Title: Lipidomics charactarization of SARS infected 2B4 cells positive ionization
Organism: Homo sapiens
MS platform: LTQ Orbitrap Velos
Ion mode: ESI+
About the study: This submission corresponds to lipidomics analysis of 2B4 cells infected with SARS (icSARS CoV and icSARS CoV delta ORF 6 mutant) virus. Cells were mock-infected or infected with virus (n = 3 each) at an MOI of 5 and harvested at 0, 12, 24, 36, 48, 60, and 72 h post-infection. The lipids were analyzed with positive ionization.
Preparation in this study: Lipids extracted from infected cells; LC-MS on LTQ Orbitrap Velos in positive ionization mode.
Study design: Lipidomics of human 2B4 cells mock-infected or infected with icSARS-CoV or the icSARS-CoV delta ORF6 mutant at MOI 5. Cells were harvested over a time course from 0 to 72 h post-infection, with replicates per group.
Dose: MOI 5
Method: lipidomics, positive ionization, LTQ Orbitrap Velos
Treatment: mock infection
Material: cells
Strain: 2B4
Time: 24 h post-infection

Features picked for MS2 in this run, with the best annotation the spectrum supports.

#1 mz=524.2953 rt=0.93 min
strong:
106.0490 [C3H8NO3+] / 108.0435 [C6H6NO+] / 184.0717 [C5H15NO4P+] / 339.2867 [C21H39O3+]
medium:
95.0850 [C7H11+] / 104.1060 [C5H14NO+] / 155.0089 [C3H8O5P+] / 211.0910 / 464.9231
weak:
97.1005 [C7H13+] / 101.8735 / 109.0469 / 109.0999 [C8H13+] / 121.1003 [C9H13+] / 214.0302 / 219.0482 / 234.9836 / 236.9267 / 251.0901 [C13H15O5+] / 352.2811 [C21H38NO3+] / 477.9824 / 518.9087
Annotation: Lipid LPS 18:1 (C24H46NO9P, [M+H]+); chains and positions are not fixed.

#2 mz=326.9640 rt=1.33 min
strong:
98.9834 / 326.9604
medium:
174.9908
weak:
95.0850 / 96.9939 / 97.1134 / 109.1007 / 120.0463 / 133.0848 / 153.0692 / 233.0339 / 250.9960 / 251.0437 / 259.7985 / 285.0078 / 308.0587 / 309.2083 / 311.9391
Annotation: No confident match or formula.

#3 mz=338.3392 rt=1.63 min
strong:
95.0848 [C7H11+] / 97.1004 [C7H13+] / 100.0751 [C5H10NO+] / 109.1003 [C8H13+] / 111.1157 [C8H15+] / 114.0903 [C6H12NO+] / 121.1001 [C9H13+] / 123.1158 [C9H15+] / 125.0949 [C8H13O+] / 128.1060 [C7H14NO+] / 135.1156 [C10H15+] / 149.1312 [C11H17+] / 163.1465 [C12H19+] / 303.3021 [C22H39+] / 320.1654 / 321.3126 [C22H41O+] / 338.3382 [C22H44NO+ (precursor)]
medium:
97.0643 [C6H9O+] / 107.0846 [C8H11+] / 139.1105 [C9H15O+] / 177.1621 [C13H21+] / 301.9955
Annotation: Likely formula C22H43NO ([M+H]+, ion C22H44NO+).

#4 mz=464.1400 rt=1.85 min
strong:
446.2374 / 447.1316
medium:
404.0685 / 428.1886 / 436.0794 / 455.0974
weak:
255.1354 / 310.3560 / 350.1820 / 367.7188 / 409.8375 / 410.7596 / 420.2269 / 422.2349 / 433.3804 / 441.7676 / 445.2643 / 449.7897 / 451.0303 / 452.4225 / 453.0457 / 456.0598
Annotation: No confident match or formula.

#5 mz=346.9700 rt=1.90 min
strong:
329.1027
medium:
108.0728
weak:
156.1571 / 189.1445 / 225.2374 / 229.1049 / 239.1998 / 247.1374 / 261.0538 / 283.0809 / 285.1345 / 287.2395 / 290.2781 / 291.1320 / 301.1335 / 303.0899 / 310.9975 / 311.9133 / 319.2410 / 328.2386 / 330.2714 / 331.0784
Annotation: Not annotated.

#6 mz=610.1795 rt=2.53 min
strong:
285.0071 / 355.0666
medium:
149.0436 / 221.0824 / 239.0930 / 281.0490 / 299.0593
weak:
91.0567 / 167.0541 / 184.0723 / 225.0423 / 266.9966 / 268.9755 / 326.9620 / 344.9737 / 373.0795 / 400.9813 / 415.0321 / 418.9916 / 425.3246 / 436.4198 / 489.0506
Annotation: No annotation.

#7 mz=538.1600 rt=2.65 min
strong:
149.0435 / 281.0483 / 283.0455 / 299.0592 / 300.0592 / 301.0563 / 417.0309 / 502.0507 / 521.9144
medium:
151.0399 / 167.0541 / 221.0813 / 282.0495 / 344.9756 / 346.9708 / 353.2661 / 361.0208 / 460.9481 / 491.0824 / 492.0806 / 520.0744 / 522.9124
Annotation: No annotation.

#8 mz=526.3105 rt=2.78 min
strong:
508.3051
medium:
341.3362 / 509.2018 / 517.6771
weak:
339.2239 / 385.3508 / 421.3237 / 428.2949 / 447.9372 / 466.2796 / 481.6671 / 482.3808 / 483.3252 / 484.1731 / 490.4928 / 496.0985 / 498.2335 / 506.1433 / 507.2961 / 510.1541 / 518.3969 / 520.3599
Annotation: Unassigned.

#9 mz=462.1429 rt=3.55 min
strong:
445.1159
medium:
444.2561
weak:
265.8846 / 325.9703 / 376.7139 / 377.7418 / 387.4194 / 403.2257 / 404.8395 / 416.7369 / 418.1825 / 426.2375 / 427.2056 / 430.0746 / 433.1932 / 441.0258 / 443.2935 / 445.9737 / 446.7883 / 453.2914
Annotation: Unassigned.

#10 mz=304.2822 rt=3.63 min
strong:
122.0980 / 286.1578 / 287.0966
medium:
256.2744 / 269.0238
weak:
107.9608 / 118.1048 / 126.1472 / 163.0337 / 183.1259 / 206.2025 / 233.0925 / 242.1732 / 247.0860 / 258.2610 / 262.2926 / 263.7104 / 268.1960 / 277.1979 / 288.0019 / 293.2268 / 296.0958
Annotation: Not annotated.

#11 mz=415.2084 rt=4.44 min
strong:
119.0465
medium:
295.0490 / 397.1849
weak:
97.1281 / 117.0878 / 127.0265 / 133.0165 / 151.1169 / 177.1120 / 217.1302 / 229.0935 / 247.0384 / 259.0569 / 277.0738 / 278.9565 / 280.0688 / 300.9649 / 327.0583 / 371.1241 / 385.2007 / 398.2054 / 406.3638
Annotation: Unassigned.

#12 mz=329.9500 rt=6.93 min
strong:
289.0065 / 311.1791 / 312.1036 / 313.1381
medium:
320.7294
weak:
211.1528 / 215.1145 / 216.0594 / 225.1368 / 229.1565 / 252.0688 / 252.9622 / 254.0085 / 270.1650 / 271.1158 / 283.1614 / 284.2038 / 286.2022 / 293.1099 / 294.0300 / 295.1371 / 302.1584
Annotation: No confident match or formula.

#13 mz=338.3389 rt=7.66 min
strong:
97.1003 [C7H13+] / 303.3017 [C22H39+] / 321.3120 [C22H41O+] / 338.3388 [C22H44NO+ (precursor)]
medium:
95.0848 [C7H11+] / 109.1002 [C8H13+] / 111.1158 [C8H15+] / 114.0904 [C6H12NO+] / 121.1002 [C9H13+] / 128.1058 [C7H14NO+] / 135.1156 [C10H15+] / 149.1310 [C11H17+] / 163.1464 [C12H19+] / 320.1629
weak:
100.0750 [C5H10NO+] / 111.0794 [C7H11O+] / 123.1160 [C9H15+] / 125.1309 [C9H17+] / 142.1210 [C8H16NO+] / 156.1367 [C9H18NO+] / 177.1630 [C13H21+] / 247.2387
Annotation: Likely formula C22H43NO ([M+H]+, ion C22H44NO+).

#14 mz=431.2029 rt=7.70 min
strong:
119.0846 [C9H11+] / 135.0793 [C9H11O+]
medium:
98.9835 / 107.0847 [C8H11+] / 158.9627
weak:
91.0536 / 111.0433 / 117.0691 / 133.0638 [C9H9O+] / 169.0844 / 187.0951 / 208.9514 / 210.9487 / 233.1489 / 311.2919 / 361.0234 / 371.2132 / 413.0727
Annotation: Ion formula C24H31O7+; adduct and structure open.

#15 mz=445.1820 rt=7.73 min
strong:
119.0846 [C9H11+] / 149.0585 [C9H9O2+]
medium:
133.0638 [C9H9O+]
weak:
131.0480 [C9H7O+] / 158.9628 / 281.1151 / 341.0151 / 359.0255
Annotation: Likely formula C24H28O8 ([M+H]+, ion C24H29O8+).

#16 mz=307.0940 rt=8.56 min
strong:
121.0275 [C7H5O2+] / 213.0530 [C13H9O3+] / 307.0941 [C19H15O4+ (precursor)]
weak:
120.0436 / 237.1073 / 251.0450
Annotation: Likely formula C19H14O4 ([M+H]+, ion C19H15O4+).
Ranked candidates for C19H14O4 [M+H]+: O=C(c1ccc(O)cc1)c1ccc(O)cc1-c1ccc(O)cc1, p=16% | [4-(4-hydroxyphenoxy)phenyl]-(4-hydroxyphenyl)methanone, O=C(c1ccc(O)cc1)c1ccc(Oc2ccc(O)cc2)cc1, p=4% | something else, p=80%

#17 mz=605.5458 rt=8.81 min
strong:
95.0848 [C7H11+] / 97.1004 [C7H13+] / 109.1002 [C8H13+] / 605.5446 [C39H73O4+ (precursor)]
medium:
111.1160 [C8H15+] / 121.1001 [C9H13+] / 123.1158 [C9H15+] / 135.1155 [C10H15+] / 149.1310 [C11H17+] / 265.2504 [C18H33O+]
weak:
93.0691 [C7H9+] / 107.0847 [C8H11+] / 125.1313 [C9H17+] / 133.0843 / 137.1317 [C10H17+] / 151.1467 [C11H19+] / 153.1251 / 155.0681 [C8H11O3+] / 163.1469 [C12H19+] / 165.1622 [C12H21+] / 247.2398 [C18H31+] / 267.2650
Annotation: Ion formula C39H73O4+; adduct and structure open.

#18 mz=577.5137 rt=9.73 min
strong:
95.0849 [C7H11+] / 97.1005 [C7H13+] / 109.1003 [C8H13+] / 121.1002 [C9H13+] / 135.1157 [C10H15+]
medium:
93.0693 [C7H9+] / 107.0846 [C8H11+] / 111.1160 [C8H15+] / 123.1159 [C9H15+] / 137.1314 [C10H17+] / 149.1313 [C11H17+] / 360.0076 / 577.5137 [C37H69O4+ (precursor)]
weak:
119.0845 [C9H11+] / 149.0222 / 151.1466 [C11H19+] / 163.1465 [C12H19+] / 165.1625 [C12H21+] / 193.0475 / 247.2400 [C18H31+] / 265.2506 [C18H33O+] / 295.1885 [C17H27O4+]
Annotation: Ion formula C37H69O4+; adduct and structure open.

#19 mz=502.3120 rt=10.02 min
strong:
129.0535 [C6H9O3+]
medium:
263.1246 [C15H19O4+]
weak:
102.9151 / 119.0847 [C9H11+] / 173.0947 [C12H13O+] / 186.1919 / 188.0122 / 209.1142 / 230.2334 / 367.3528
Annotation: Likely formula C29H40O6 ([M+NH4]+, ion C29H44NO6+).

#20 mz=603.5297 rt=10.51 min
strong:
95.0848 [C7H11+] / 97.1004 [C7H13+] / 109.1003 [C8H13+] / 121.1002 [C9H13+] / 135.1156 [C10H15+] / 265.2504 [C18H33O+] / 603.5294 [C39H71O4+ (precursor)]
medium:
93.0692 [C7H9+] / 107.0846 [C8H11+] / 111.1159 [C8H15+] / 123.1158 [C9H15+] / 137.1311 [C10H17+] / 149.1311 [C11H17+] / 247.2396 [C18H31+]
weak:
119.0847 [C9H11+] / 133.1000 [C10H13+] / 147.1157 [C11H15+] / 151.1465 [C11H19+] / 153.1264 [C10H17O+] / 163.1471 [C12H19+] / 165.1623 [C12H21+] / 263.2341 [C18H31O+]
Annotation: Likely formula C39H72O5 ([M+H-H2O]+, ion C39H71O4+).

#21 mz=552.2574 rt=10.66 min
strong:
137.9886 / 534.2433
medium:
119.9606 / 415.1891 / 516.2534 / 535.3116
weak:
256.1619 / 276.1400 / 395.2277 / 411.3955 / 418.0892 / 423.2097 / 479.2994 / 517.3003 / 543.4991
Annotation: No confident match or formula.

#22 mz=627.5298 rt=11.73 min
strong:
95.0848 [C7H11+] / 341.3020 [C21H41O3+]
medium:
91.0536 [C7H7+] / 93.0692 [C7H9+] / 97.1004 [C7H13+] / 105.0690 [C8H9+] / 109.1003 [C8H13+] / 119.0846 [C9H11+] / 123.1159 [C9H15+] / 133.1000 [C10H13+] / 203.1777 [C15H23+] / 395.3118 [C24H43O4+] / 627.5287 [C41H71O4+ (precursor)]
weak:
107.0847 [C8H11+] / 111.1159 [C8H15+] / 117.0688 [C9H9+] / 121.1002 [C9H13+] / 131.0844 [C10H11+] / 147.1157 [C11H15+] / 157.0997 [C12H13+] / 171.1149 [C13H15+] / 269.2234 [C20H29+]
Annotation: Likely formula C41H72O5 ([M+H-H2O]+, ion C41H71O4+).

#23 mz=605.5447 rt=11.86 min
strong:
95.0849 [C7H11+] / 97.1005 [C7H13+] / 109.1003 [C8H13+] / 605.5450 [C39H73O4+ (precursor)]
medium:
111.1159 [C8H15+] / 121.1002 [C9H13+] / 123.1159 [C9H15+] / 135.1157 [C10H15+] / 137.1313 [C10H17+] / 149.1312 [C11H17+] / 247.2399 [C18H31+] / 265.2505 [C18H33O+]
weak:
93.0692 [C7H9+] / 107.0847 [C8H11+] / 113.0953 / 125.1315 [C9H17+] / 151.1469 [C11H19+] / 153.1264 [C10H17O+] / 163.1469 [C12H19+] / 165.1624 [C12H21+] / 249.2554 / 267.2661 [C18H35O+]
Annotation: Likely formula C39H74O5 ([M+H-H2O]+, ion C39H73O4+).

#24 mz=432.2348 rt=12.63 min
strong:
191.1051 [C12H15O2+]
medium:
119.0848 [C9H11+] / 265.1784 [C16H25O3+]
weak:
93.9808 / 98.0459 / 98.9837 / 172.1894 / 173.0797 [C8H13O4+] / 191.1422 [C13H19O+] / 258.7156 / 284.2527
Annotation: Likely formula C24H30O6 ([M+NH4]+, ion C24H34NO6+).
Ranked candidates for C24H30O6 [M+NH4]+: CC(C)(c1ccc(OCC(O)COCC2CO2)cc1)c1ccc(OCC2CO2)cc1, p=13% | something else, p=87%

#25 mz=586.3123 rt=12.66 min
strong:
135.0795 [C9H11O+] / 191.1054 [C12H15O2+] / 325.1775 [C21H25O3+]
medium:
285.1465 [C18H21O3+] / 419.2185 [C27H31O4+] / 569.2859 [C36H41O6+]
weak:
107.0484 / 121.0639 / 133.0639 [C9H9O+] / 147.0795 / 161.0950 / 173.0948 [C12H13O+] / 267.1363 / 457.2334 / 475.2452 [C30H35O5+]
Annotation: Likely formula C36H40O6 ([M+NH4]+, ion C36H44NO6+).
Ranked candidates for C36H40O6 [M+NH4]+: CC(C)(c1ccc(O)cc1)c1ccc(OCC(O)COc2ccc(C(C)(C)c3ccc(OCC4CO4)cc3)cc2)cc1, p=56% | CC1(C)c2ccc(cc2)OCC(O)COc2ccc(cc2)C(C)(C)c2ccc(cc2)OCC(O)COc2ccc1cc2, p=12% | something else, p=32%
